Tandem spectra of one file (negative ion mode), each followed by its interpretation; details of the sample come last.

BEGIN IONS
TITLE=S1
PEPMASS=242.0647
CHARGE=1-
236.995 124
174.078 431 C7H12NO4- (loss of CHNaO2)
170.045 175 C5H9NNaO4- (loss of C3H4O2)
152.157 112
102.056 999 C4H8NO2-
72.026 229
72.022 202
60.010 114 CH2NO2-
END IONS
Ion C8H13NNaO6-, likely [M-H+HCOONa]- of C7H13NO4; structure open. Class: Carboxylic acids and derivatives. This ion alone may not settle the call. Retention time: 2773 s. Collision energy 37.

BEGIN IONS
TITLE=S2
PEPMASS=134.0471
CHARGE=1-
134.047 999 precursor
107.036 465 C4H3N4- (loss of HCN)
95.965 45
64.929 56
END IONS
Ion C5H4N5-, likely [M-H]- of C5H5N5; structure open. Retention time: 2764 s. Collision energy 37.
Chance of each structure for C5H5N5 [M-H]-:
- Adenine, Nc1nc[nH]c2ncnc1-2, p=0.48
- 1H-Pyrazolo[3,4-d]pyrimidin-4-amine, Nc1ncnc2[nH]ncc12, p=0.03
- other, p=0.49

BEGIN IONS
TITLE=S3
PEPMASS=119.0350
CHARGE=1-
119.036 999 precursor
99.895 399
75.009 710 C2H3O3- (loss of C2H4O)
72.993 631 C2HO3- (loss of C2H6O)
72.911 599
END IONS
Ion formula C4H7O4-; adduct and structure open. Retention time: 2748 s. Collision energy 37.

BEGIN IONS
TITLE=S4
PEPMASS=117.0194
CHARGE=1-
117.020 230 precursor
99.009 86 C4H3O3- (loss of H2O)
73.029 999 C3H5O2- (loss of CO2)
57.913 41
END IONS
Ion C4H5O4-, likely [M-H]- of C4H6O4; structure open. Retention time: 2734 s. Collision energy 37.
Chance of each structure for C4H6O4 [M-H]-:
- Succinic acid, O=C(O)CCC(=O)O, p=0.41
- Methylmalonic acid, CC(C(=O)O)C(=O)O, p=0.05
- 3-hydroxy-3-(1-hydroxyethyl)oxiran-2-one, CC(O)C1(O)OC1=O, p=0.05
- other, p=0.49

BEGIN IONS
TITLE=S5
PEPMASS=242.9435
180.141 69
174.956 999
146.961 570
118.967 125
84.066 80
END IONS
Unassigned. Retention time: 2772 s. Collision energy 37.

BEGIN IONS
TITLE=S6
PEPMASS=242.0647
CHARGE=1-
174.078 177 C7H12NO4- (loss of CHNaO2)
170.043 196 C5H9NNaO4- (loss of C3H4O2)
156.015 120
129.016 105
102.056 999 C4H8NO2-
72.025 157
50.910 104
END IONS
Ion C8H13NNaO6-, likely [M-H+HCOONa]- of C7H13NO4; structure open. Class: Carboxylic acids and derivatives. This ion alone may not settle the call. Retention time: 2748 s. Collision energy 37.

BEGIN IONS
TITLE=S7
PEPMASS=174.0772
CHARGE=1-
174.077 36 precursor
102.056 999 C4H8NO2- (loss of C3H4O2)
75.009 45 C2H3O3- (loss of C5H9NO)
END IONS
Ion C7H12NO4-, likely [M-H]- of C7H13NO4; structure open. Class: Carboxylic acids and derivatives. Retention time: 2755 s. Collision energy 37.

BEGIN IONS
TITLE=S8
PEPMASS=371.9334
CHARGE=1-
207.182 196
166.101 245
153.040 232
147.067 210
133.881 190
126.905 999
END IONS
Unknown. Retention time: 2733 s. Collision energy 37.

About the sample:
Source: Mus musculus
Acquired on: Thermo Q Exactive Plus Orbitrap
Material: primary hepatocytes
Genotype: GLS2 knockout
Treatment: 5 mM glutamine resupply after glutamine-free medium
Time: 60 min after glutamine
Sample: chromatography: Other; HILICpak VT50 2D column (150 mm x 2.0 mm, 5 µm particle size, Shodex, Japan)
Data set: GLS2KO vs WT mouse hepatocytes
Repository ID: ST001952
